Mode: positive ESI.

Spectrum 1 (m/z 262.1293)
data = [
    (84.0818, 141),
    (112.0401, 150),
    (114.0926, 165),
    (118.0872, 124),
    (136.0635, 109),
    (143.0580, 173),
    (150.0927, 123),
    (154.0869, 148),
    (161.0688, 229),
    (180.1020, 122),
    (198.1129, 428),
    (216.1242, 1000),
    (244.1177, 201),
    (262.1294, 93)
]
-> The ion is C11H20NO6+. Likely class: Carboxylic acids and derivatives. Retention 0.3 min.
Peak assignments: 84.0818 C5H10N+ loss of C6H10O6; 112.0401 C5H6NO2+ loss of C6H14O4; 114.0926 C6H12NO+ loss of C5H8O5; 118.0872 C5H12NO2+ loss of C6H8O4; 150.0927 C9H12NO+ loss of C2H8O5; 154.0869 C8H12NO2+ loss of C3H8O4; 180.1020 C10H14NO2+ loss of CH6O4; 198.1129 C10H16NO3+ loss of CH2O2 + H2O; 216.1242 C10H18NO4+ loss of CH2O2; 262.1294 C11H20NO6+ precursor

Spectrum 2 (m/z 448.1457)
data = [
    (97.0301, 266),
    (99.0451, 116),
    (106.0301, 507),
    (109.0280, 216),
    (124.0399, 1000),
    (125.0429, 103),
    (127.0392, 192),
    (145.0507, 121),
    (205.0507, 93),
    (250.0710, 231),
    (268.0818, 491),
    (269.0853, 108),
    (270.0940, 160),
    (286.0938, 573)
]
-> C18H26NO12+; most likely C18H25NO12 as [M+H]+. No structure assigned. Retention 0.5 min.
Structure candidates for C18H25NO12 [M+H]+, most likely first: O=C(OCC1OC(OC2(CO)OC(CO)C(O)C2O)C(O)C(O)C1O)c1cccnc1 (in silico): 0.16; O=C(OCC1OC(OC2OC(CO)C(O)C(O)C2O)C(O)C(O)C1O)c1cccnc1 (in silico): 0.05; something else: 0.79
Peak assignments: 99.0451 C5H7O2+; 106.0301 C6H4NO+; 109.0280 C6H5O2+; 124.0399 C6H6NO2+; 127.0392 C6H7O3+; 145.0507 C6H9O4+; 205.0507 C11H9O4+; 250.0710 C12H12NO5+ loss of C6H14O7; 268.0818 C12H14NO6+ loss of C6H12O6; 286.0938 C12H16NO7+ loss of C6H10O5

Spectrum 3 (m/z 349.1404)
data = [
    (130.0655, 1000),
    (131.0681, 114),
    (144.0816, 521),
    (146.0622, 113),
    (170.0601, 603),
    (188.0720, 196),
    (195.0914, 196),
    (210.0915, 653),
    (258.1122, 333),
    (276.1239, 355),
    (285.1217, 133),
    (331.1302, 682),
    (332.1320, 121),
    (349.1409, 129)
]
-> C17H21N2O6+; most likely C17H20N2O6 as [M+H]+. No structure assigned. Retention 0.7 min.
Structure candidates for C17H20N2O6 [M+H]+, most likely first: O=CC(O)C(O)CC(O)C1NC(C(=O)O)Cc2c1[nH]c1ccccc21 (in silico): 0.12; something else: 0.88
Peak assignments: 130.0655 C9H8N+; 144.0816 C10H10N+; 170.0601 C11H8NO+ loss of C6H13NO5; 188.0720 C11H10NO2+ loss of C6H11NO4; 210.0915 C14H12NO+ loss of C3H9NO5; 276.1239 C15H18NO4+ loss of C2H3NO2; 285.1217 C13H19NO6+•; 331.1302 C17H19N2O5+ loss of H2O; 349.1409 C17H21N2O6+ precursor

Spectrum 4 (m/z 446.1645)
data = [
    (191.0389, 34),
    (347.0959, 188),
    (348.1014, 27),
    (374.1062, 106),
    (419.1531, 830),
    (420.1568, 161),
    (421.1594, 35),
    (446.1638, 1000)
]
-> C17H29NNaO11+; most likely C17H29NO11 as [M+Na]+. No structure assigned. Likely class: Organooxygen compounds. Retention 0.8 min.
Structure candidates for C17H29NO11 [M+Na]+, most likely first: Neolinustatin, CCC(C)(C#N)OC1OC(COC2OC(CO)C(O)C(O)C2O)C(O)C(O)C1O: 0.36; CCC(C)(C#N)OC1OC(C(O)C2OC(CO)C(O)C(O)C2O)C(O)C(O)C1O: 0.07; something else: 0.57
Peak assignments: 347.0959 C12H20NaO10+ loss of C5H9NO; 374.1062 C13H21NNaO10+ loss of C4H8O; 419.1531 C16H28NaO11+ loss of HCN; 446.1638 C17H29NNaO11+ precursor

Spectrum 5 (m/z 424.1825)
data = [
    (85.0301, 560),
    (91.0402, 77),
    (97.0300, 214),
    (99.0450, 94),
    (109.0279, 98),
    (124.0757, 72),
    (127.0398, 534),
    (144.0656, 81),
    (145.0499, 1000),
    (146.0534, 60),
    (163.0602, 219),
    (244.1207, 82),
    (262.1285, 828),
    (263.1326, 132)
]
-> C17H30NO11+; most likely C17H29NO11 as [M+H]+. No structure assigned. Likely class: Organooxygen compounds. Retention 0.8 min.
Structure candidates for C17H29NO11 [M+H]+, most likely first: Neolinustatin, CCC(C)(C#N)OC1OC(COC2OC(CO)C(O)C(O)C2O)C(O)C(O)C1O: 0.11; something else: 0.89
Peak assignments: 91.0402 C3H7O3+; 99.0450 C5H7O2+; 124.0757 C7H10NO+; 127.0398 C6H7O3+; 144.0656 C6H10NO3+; 145.0499 C6H9O4+; 163.0602 C6H11O5+; 262.1285 C11H20NO6+ loss of C6H10O5

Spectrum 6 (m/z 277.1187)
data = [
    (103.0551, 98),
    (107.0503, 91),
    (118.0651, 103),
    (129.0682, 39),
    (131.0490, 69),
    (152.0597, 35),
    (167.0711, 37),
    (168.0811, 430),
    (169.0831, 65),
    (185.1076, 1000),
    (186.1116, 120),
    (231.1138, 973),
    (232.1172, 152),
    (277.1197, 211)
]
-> C14H17N2O4+; most likely C14H16N2O4 as [M+H]+. No structure assigned. Likely class: Carboxylic acids and derivatives. Retention 0.8 min.
Structure candidates for C14H16N2O4 [M+H]+, most likely first: N#CCCC(NC(Cc1ccccc1)C(=O)O)C(=O)O (in silico): 0.16; something else: 0.84
Peak assignments: 103.0551 C8H7+ loss of C6H10N2O4; 107.0503 C7H7O+ loss of C7H10N2O3; 118.0651 C8H8N+ loss of C6H9NO4; 131.0490 C9H7O+ loss of C5H10N2O3; 168.0811 C12H10N+ loss of C2H7NO4; 185.1076 C12H13N2+ loss of C2H4O4; 231.1138 C13H15N2O2+ loss of CH2O2; 277.1197 C14H17N2O4+ precursor

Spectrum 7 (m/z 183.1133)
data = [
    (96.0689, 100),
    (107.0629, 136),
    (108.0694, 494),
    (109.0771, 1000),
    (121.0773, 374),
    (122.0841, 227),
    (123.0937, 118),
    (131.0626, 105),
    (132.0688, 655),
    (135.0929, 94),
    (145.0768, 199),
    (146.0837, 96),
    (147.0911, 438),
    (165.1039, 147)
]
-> C9H15N2O2+; most likely C9H14N2O2 as [M+H]+. No structure assigned. Likely class: Diazines. Retention 0.9 min.
Peak assignments: 108.0694 C6H8N2+•; 109.0771 C6H9N2+ loss of C3H6O2; 121.0773 C7H9N2+ loss of C2H6O2; 122.0841 C7H10N2+•; 132.0688 C8H8N2+•; 135.0929 C8H11N2+ loss of CH4O2; 165.1039 C9H13N2O+ loss of H2O

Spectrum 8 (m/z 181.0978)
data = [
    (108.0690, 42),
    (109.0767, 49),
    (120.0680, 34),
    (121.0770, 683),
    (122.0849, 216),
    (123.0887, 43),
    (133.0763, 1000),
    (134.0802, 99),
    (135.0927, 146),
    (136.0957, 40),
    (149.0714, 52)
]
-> The ion is C9H13N2O2+. Retention 1.1 min.
Peak assignments: 109.0767 C6H9N2+ loss of C3H4O2; 121.0770 C7H9N2+ loss of C2H4O2; 122.0849 C7H10N2+•; 133.0763 C8H9N2+ loss of CH4O2; 135.0927 C8H11N2+ loss of CH2O2; 149.0714 C8H9N2O+ loss of CH4O

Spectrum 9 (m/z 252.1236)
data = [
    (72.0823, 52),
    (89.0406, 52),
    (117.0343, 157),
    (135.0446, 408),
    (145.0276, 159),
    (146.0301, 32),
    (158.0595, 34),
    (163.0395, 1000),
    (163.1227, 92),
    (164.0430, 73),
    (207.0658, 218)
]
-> The ion is C13H18NO4+. Likely class: Cinnamic acids and derivatives. Retention 1.1 min.
Peak assignments: 117.0343 C8H5O+ loss of C5H13NO3; 135.0446 C8H7O2+ loss of C5H11NO2; 163.0395 C9H7O3+ loss of C4H11NO; 207.0658 C11H11O4+ loss of C2H7N

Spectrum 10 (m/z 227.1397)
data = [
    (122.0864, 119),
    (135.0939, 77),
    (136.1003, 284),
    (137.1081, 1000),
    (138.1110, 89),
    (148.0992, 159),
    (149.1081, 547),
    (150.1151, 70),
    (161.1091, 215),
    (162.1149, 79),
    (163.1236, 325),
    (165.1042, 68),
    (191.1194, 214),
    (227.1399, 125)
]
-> C11H19N2O3+; most likely C11H18N2O3 as [M+H]+. No structure assigned. Likely class: Diazines. Retention 1.8 min.
Peak assignments: 136.1003 C8H12N2+•; 137.1081 C8H13N2+ loss of C3H6O3; 149.1081 C9H13N2+ loss of C2H6O3; 163.1236 C10H15N2+ loss of CH2O2 + H2O; 191.1194 C11H15N2O+ loss of 2 H2O; 227.1399 C11H19N2O3+ precursor

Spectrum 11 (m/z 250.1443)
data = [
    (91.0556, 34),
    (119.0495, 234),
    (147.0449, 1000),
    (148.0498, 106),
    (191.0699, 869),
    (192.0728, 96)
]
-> Unknown. Retention 1.9 min.

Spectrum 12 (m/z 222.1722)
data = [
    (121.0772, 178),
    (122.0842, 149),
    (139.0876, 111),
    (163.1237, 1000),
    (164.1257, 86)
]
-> C11H20N5+; most likely C11H19N5 as [M+H]+. No structure assigned. Likely class: Diazines. Retention 2.0 min.
Peak assignments: 121.0772 C7H9N2+ loss of C4H11N3; 122.0842 C7H10N2+•; 163.1237 C10H15N2+ loss of CH5N3

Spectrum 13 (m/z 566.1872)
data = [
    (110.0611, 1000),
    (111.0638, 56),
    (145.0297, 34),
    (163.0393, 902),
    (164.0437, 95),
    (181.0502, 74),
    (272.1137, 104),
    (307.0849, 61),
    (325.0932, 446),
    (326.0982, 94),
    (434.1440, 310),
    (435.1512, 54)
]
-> The ion is C26H32NO13+. Retention 2.1 min.
Peak assignments: 110.0611 C6H8NO+; 163.0393 C9H7O3+; 181.0502 C9H9O4+; 272.1137 C12H18NO6+; 325.0932 C15H17O8+; 434.1440 C18H26O12+•; 435.1512 C18H27O12+ loss of C8H5NO

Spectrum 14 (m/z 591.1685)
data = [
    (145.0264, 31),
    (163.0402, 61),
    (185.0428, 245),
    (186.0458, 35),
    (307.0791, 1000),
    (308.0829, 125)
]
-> The ion is C26H32NaO14+. Retention 2.2 min.
Peak assignments: 163.0402 C9H7O3+; 185.0428 C6H10NaO5+; 307.0791 C13H16NaO7+

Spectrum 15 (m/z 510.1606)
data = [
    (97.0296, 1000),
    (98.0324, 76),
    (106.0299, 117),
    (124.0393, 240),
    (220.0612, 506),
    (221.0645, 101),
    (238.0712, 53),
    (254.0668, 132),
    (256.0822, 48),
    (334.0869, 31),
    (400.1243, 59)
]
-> C23H28NO12+; most likely C23H27NO12 as [M+H]+. No structure assigned. Likely class: Organooxygen compounds. Retention 2.4 min.
Structure candidates for C23H27NO12 [M+H]+, most likely first: O=C(OCC1(O)COC(OC2C(Oc3ccc(O)cc3)OC(CO)C(O)C2O)C1O)c1cccnc1 (in silico): 0.22; something else: 0.78
Peak assignments: 97.0296 C5H5O2+; 106.0299 C6H4NO+; 124.0393 C6H6NO2+; 220.0612 C11H10NO4+; 238.0712 C11H12NO5+; 254.0668 C11H12NO6+; 256.0822 C11H14NO6+; 400.1243 C17H22NO10+ loss of C6H6O2

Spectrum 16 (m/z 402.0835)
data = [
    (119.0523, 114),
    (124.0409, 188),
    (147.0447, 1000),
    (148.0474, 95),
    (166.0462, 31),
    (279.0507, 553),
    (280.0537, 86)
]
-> The ion is C19H16NO9+. Likely class: Carboxylic acids and derivatives. Retention 2.4 min.
Peak assignments: 147.0447 C9H7O2+; 279.0507 C13H11O7+ loss of C6H5NO2

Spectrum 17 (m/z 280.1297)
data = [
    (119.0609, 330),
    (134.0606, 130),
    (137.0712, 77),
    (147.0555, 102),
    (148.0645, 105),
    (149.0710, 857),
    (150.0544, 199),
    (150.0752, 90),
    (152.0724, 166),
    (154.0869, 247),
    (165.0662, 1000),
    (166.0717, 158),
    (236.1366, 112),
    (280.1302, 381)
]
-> The ion is C13H18N3O4+. Retention 2.8 min.
Structure candidates for C13H17N3O4 [M+H]+, most likely first: Cc1ncc(CO)c(C=NN2CCCC2C(=O)O)c1O (in silico): 0.12; something else: 0.88
Peak assignments: 119.0609 C7H7N2+ loss of C6H11NO4; 134.0606 C8H8NO+ loss of C5H10N2O3; 137.0712 C7H9N2O+ loss of C6H9NO3; 147.0555 C8H7N2O+ loss of C5H11NO3; 148.0645 C8H8N2O+•; 149.0710 C8H9N2O+ loss of C5H9NO3; 154.0869 C8H12NO2+ loss of C5H6N2O2; 165.0662 C8H9N2O2+ loss of C5H9NO2; 280.1302 C13H18N3O4+ precursor

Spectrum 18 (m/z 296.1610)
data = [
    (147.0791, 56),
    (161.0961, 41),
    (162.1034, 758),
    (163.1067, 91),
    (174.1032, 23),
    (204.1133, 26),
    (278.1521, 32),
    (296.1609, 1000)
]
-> C14H22N3O4+; most likely C14H21N3O4 as [M+H]+. No structure assigned. Retention 3.0 min.
Structure candidates for C14H21N3O4 [M+H]+, most likely first: Cc1cc2nc(N)n(CC(O)C(O)C(O)CO)c2cc1C (in silico): 0.19; something else: 0.81
Peak assignments: 161.0961 C11H13O+ loss of C3H9N3O3; 162.1034 C9H12N3+ loss of C5H10O4; 278.1521 C14H20N3O3+ loss of H2O; 296.1609 C14H22N3O4+ precursor

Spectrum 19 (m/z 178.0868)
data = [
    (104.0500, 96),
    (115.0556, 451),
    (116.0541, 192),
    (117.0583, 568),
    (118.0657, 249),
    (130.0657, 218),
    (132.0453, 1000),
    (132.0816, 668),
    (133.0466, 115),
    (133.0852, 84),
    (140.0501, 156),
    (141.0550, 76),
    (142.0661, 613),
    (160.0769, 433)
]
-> C10H12NO2+; most likely C10H11NO2 as [M+H]+. No structure assigned. Retention 3.0 min.
Structure candidates for C10H11NO2 [M+H]+, most likely first: 3-hydroxy-1,3,4,5-tetrahydro-1-benzazepin-2-one, O=C1Nc2ccccc2CCC1O: 0.15; 3-(2-hydroxyethyl)-1,3-dihydroindol-2-one, O=C1Nc2ccccc2C1CCO: 0.04; something else: 0.81
Peak assignments: 104.0500 C7H6N+ loss of C3H6O2; 115.0556 C9H7+ loss of CH5NO2; 117.0583 C8H7N+•; 118.0657 C8H8N+ loss of C2H4O2; 130.0657 C9H8N+ loss of CH4O2; 132.0453 C8H6NO+ loss of C2H6O; 132.0816 C9H10N+ loss of CH2O2; 142.0661 C10H8N+ loss of 2 H2O; 160.0769 C10H10NO+ loss of H2O

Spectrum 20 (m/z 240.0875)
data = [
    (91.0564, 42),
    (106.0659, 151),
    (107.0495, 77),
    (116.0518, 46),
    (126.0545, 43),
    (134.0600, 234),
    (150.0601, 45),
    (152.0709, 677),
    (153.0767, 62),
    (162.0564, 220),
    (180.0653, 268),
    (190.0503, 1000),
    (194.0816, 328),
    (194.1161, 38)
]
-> C11H14NO5+; most likely C11H13NO5 as [M+H]+. No structure assigned. Retention 3.1 min.
Structure candidates for C11H13NO5 [M+H]+, most likely first: monocillinol B, C=C1OC2C=C(C(=O)OC)CC(O)C2NC1=O: 0.29; something else: 0.71
Peak assignments: 106.0659 C7H8N+ loss of C4H6O5; 107.0495 C7H7O+ loss of C4H7NO4; 134.0600 C8H8NO+ loss of C3H6O4; 152.0709 C8H10NO2+ loss of C3H4O3; 162.0564 C9H8NO2+ loss of C2H6O3; 190.0503 C10H8NO3+ loss of CH6O2; 194.0816 C10H12NO3+ loss of CH2O2

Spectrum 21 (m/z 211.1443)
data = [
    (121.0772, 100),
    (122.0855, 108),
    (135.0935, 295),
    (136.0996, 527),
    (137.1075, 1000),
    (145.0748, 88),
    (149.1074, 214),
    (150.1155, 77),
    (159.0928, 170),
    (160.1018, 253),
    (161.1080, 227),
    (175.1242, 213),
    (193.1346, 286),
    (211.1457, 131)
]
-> C11H19N2O2+; most likely C11H18N2O2 as [M+H]+. No structure assigned. Likely class: Diazines. Retention 3.1 min.
Peak assignments: 121.0772 C7H9N2+ loss of C4H10O2; 136.0996 C8H12N2+•; 137.1075 C8H13N2+ loss of C3H6O2; 149.1074 C9H13N2+ loss of C2H6O2; 159.0928 C10H11N2+ loss of CH8O2; 161.1080 C10H13N2+ loss of CH6O2; 175.1242 C11H15N2+ loss of 2 H2O; 193.1346 C11H17N2O+ loss of H2O; 211.1457 C11H19N2O2+ precursor

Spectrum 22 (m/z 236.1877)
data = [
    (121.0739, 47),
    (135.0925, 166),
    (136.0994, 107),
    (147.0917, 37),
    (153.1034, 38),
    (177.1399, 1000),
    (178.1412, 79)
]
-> C12H22N5+; most likely C12H21N5 as [M+H]+. No structure assigned. Retention 3.2 min.
Peak assignments: 135.0925 C8H11N2+ loss of C4H11N3; 136.0994 C8H12N2+•; 177.1399 C11H17N2+ loss of CH5N3

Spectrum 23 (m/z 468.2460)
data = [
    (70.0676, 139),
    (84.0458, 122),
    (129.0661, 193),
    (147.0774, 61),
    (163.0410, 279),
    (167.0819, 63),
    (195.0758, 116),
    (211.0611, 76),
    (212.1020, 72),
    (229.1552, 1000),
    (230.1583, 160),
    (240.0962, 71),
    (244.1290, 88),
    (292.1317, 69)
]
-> C21H34N5O7+; most likely C21H33N5O7 as [M+H]+. No structure assigned. Retention 3.2 min.
Structure candidates for C21H33N5O7 [M+H]+, most likely first: CC(C)CC(NC(=O)C1CCCN1C(=O)C(CCC(N)=O)NC(=O)C1CCC(=O)N1)C(=O)O: 0.19; CCC(C)C(NC(=O)C1CCCN1C(=O)C(CCC(N)=O)NC(=O)C1CCC(=O)N1)C(=O)O (in silico): 0.07; something else: 0.74
Peak assignments: 129.0661 C5H9N2O2+; 147.0774 C5H11N2O3+; 167.0819 C8H11N2O2+; 195.0758 C7H9N5O2+•; 211.0611 C10H11O5+; 229.1552 C11H21N2O3+

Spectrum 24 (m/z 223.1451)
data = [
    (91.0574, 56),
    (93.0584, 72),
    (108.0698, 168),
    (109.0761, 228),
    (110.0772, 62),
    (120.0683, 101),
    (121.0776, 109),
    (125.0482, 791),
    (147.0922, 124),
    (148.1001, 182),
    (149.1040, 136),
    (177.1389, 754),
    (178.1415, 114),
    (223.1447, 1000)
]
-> The ion is C12H19N2O2+. Likely class: Carboxylic acids and derivatives. Retention 3.3 min.
Peak assignments: 109.0761 C6H9N2+ loss of C6H10O2; 120.0683 C7H8N2+•; 125.0482 C6H7NO2+•; 147.0922 C9H11N2+ loss of C3H8O2; 148.1001 C9H12N2+•; 177.1389 C11H17N2+ loss of CH2O2; 223.1447 C12H19N2O2+ precursor

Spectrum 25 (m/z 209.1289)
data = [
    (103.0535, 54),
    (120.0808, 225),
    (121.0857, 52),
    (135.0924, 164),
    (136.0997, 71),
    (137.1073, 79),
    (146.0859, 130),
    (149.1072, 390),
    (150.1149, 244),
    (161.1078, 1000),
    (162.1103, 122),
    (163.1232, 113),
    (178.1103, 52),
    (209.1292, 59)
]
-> The ion is C11H17N2O2+. Retention 3.4 min.
Peak assignments: 120.0808 C8H10N+ loss of C3H7NO2; 135.0924 C8H11N2+ loss of C3H6O2; 137.1073 C8H13N2+ loss of C3H4O2; 149.1072 C9H13N2+ loss of C2H4O2; 150.1149 C9H14N2+•; 161.1078 C10H13N2+ loss of CH4O2; 163.1232 C10H15N2+ loss of CH2O2; 209.1292 C11H17N2O2+ precursor

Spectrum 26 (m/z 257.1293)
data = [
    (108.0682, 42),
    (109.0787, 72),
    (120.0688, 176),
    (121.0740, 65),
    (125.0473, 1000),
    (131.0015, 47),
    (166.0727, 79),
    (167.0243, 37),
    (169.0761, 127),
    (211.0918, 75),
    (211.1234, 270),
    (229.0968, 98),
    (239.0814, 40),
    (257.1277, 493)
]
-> The ion is C15H17N2O2+. Retention 3.5 min.
Peak assignments: 120.0688 C7H8N2+•; 125.0473 C6H7NO2+•; 169.0761 C11H9N2+ loss of C4H8O2; 211.1234 C14H15N2+ loss of CH2O2; 257.1277 C15H17N2O2+ precursor

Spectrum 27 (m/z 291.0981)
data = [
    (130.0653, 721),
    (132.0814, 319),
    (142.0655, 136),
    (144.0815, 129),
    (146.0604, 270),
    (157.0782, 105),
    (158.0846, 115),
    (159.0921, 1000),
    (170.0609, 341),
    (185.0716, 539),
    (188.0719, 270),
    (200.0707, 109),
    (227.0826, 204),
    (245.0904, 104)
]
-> The ion is C14H15N2O5+. Likely class: Carboxylic acids and derivatives. Retention 3.6 min.
Peak assignments: 130.0653 C9H8N+ loss of C5H7NO5; 132.0814 C9H10N+ loss of C5H5NO5; 142.0655 C10H8N+ loss of C4H7NO5; 144.0815 C10H10N+ loss of C4H5NO5; 146.0604 C9H8NO+ loss of C5H7NO4; 158.0846 C10H10N2+•; 159.0921 C10H11N2+ loss of C4H4O5; 170.0609 C11H8NO+ loss of C3H7NO4; 185.0716 C11H9N2O+ loss of C3H6O4; 188.0719 C11H10NO2+ loss of C3H5NO3; 200.0707 C12H10NO2+ loss of C2H5NO3; 227.0826 C13H11N2O2+ loss of CH2O2 + H2O

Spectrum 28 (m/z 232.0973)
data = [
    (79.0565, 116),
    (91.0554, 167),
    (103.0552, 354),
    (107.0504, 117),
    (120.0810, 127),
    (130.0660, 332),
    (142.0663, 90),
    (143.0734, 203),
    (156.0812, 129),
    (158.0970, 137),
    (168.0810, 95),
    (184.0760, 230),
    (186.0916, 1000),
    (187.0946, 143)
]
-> C13H14NO3+; most likely C13H13NO3 as [M+H]+. No structure assigned. Likely class: Carboxylic acids and derivatives. Retention 3.6 min.
Structure candidates for C13H13NO3 [M+H]+, most likely first: 2-(furan-2-ylamino)-3-phenylpropanoic acid, O=C(O)C(Cc1ccccc1)Nc1ccco1: 0.14; O=C(O)C(Cc1ccccc1)N1CC=CC1=O (in silico): 0.14; 2-(but-3-ynoylamino)-3-phenylpropanoic acid, C#CCC(=O)NC(Cc1ccccc1)C(=O)O: 0.03; something else: 0.69
Peak assignments: 91.0554 C7H7+ loss of C6H7NO3; 103.0552 C8H7+ loss of C5H7NO3; 107.0504 C7H7O+ loss of C6H7NO2; 120.0810 C8H10N+ loss of C5H4O3; 130.0660 C9H8N+ loss of C4H6O3; 142.0663 C10H8N+ loss of C3H6O3; 143.0734 C10H9N+•; 156.0812 C11H10N+ loss of C2H4O3; 158.0970 C11H12N+ loss of C2H2O3; 168.0810 C12H10N+ loss of CH2O2 + H2O; 184.0760 C12H10NO+ loss of CH4O2; 186.0916 C12H12NO+ loss of CH2O2

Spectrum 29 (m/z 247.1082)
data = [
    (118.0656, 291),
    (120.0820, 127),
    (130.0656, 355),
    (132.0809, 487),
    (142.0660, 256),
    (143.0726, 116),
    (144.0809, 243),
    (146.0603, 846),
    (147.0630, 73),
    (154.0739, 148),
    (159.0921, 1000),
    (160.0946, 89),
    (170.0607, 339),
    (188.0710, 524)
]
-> N-Acetyltryptophan, C13H14N2O3, [M+H]+, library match (level 2). SMILES OC(C)=NC(Cc1c[nH]c2ccccc12)C(=O)O. Compound class: Organic acids and derivatives > Carboxylic acids and derivatives. Retention 3.7 min.
Peak assignments: 118.0656 C8H8N+ (*c1c[nH]c2ccccc12); 130.0656 C9H8N+ indolylmethyl (quinolinium); 132.0809 C9H10N+ (*Cc1c[nH]c2ccccc12); 142.0660 C10H8N+ loss of C3H7NO3; 143.0726 C10H9N+•; 144.0809 C10H10N+ loss of C3H5NO3; 146.0603 C9H8NO+ loss of C4H7NO2; 159.0921 C10H11N2+ tryptophan immonium; 170.0607 C11H8NO+ loss of C2H7NO2; 188.0710 C11H10NO2+ (*C(Cc1c[nH]c2ccccc12)C(=O)O)

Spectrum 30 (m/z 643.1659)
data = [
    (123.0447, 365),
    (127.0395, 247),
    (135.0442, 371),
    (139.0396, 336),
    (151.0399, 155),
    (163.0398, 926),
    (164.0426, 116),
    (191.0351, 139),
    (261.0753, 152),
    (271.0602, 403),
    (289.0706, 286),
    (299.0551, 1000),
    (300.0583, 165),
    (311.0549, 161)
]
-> C31H31O15+; most likely C31H30O15 as [M+H]+. No structure assigned. Retention 3.7 min.
Peak assignments: 123.0447 C7H7O2+; 127.0395 C6H7O3+; 135.0442 C8H7O2+; 139.0396 C7H7O3+; 151.0399 C8H7O3+; 163.0398 C9H7O3+; 191.0351 C10H7O4+; 271.0602 C15H11O5+; 289.0706 C15H13O6+; 299.0551 C16H11O6+

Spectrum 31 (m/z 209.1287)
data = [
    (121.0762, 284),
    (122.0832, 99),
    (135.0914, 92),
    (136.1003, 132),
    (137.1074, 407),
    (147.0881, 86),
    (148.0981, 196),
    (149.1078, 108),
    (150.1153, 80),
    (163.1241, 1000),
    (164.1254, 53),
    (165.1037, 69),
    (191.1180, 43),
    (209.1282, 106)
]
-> The ion is C11H17N2O2+. Retention 3.8 min.
Peak assignments: 121.0762 C7H9N2+ loss of C4H8O2; 135.0914 C8H11N2+ loss of C3H6O2; 136.1003 C8H12N2+•; 137.1074 C8H13N2+ loss of C3H4O2; 149.1078 C9H13N2+ loss of C2H4O2; 163.1241 C10H15N2+ loss of CH2O2; 165.1037 C9H13N2O+ loss of C2H4O; 191.1180 C11H15N2O+ loss of H2O; 209.1282 C11H17N2O2+ precursor

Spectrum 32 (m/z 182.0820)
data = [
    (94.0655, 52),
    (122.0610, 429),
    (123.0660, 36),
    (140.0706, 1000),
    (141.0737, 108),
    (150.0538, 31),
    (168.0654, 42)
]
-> C9H12NO3+; most likely C9H11NO3 as [M+H]+. No structure assigned. Likely class: Pyridines and derivatives. Retention 3.9 min.
Peak assignments: 94.0655 C6H8N+ loss of C3H4O3; 122.0610 C7H8NO+ loss of C2H4O2; 140.0706 C7H10NO2+ loss of C2H2O; 168.0654 C8H10NO3+ loss of CH2

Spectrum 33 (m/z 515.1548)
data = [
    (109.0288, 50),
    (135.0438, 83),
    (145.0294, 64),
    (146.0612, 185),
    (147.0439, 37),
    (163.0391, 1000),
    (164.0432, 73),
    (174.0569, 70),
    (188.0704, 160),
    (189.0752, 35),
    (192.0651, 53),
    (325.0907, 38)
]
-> No confident match or formula. Retention 3.9 min.

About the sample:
Source given for the study: food metagenome
Instrument: maXis
Study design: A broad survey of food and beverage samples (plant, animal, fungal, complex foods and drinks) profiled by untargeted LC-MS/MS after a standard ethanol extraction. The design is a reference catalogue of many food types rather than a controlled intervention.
Setting: solid material, frozen
Method: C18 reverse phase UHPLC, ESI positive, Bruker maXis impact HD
Extract: ethanol-water (19:1)
Food category: food_source_complex
Material: Nutrition_bar_or_meal_replacement_bar_NFS
Title: GFOP - Food - Beverage - Data set 1
Tags: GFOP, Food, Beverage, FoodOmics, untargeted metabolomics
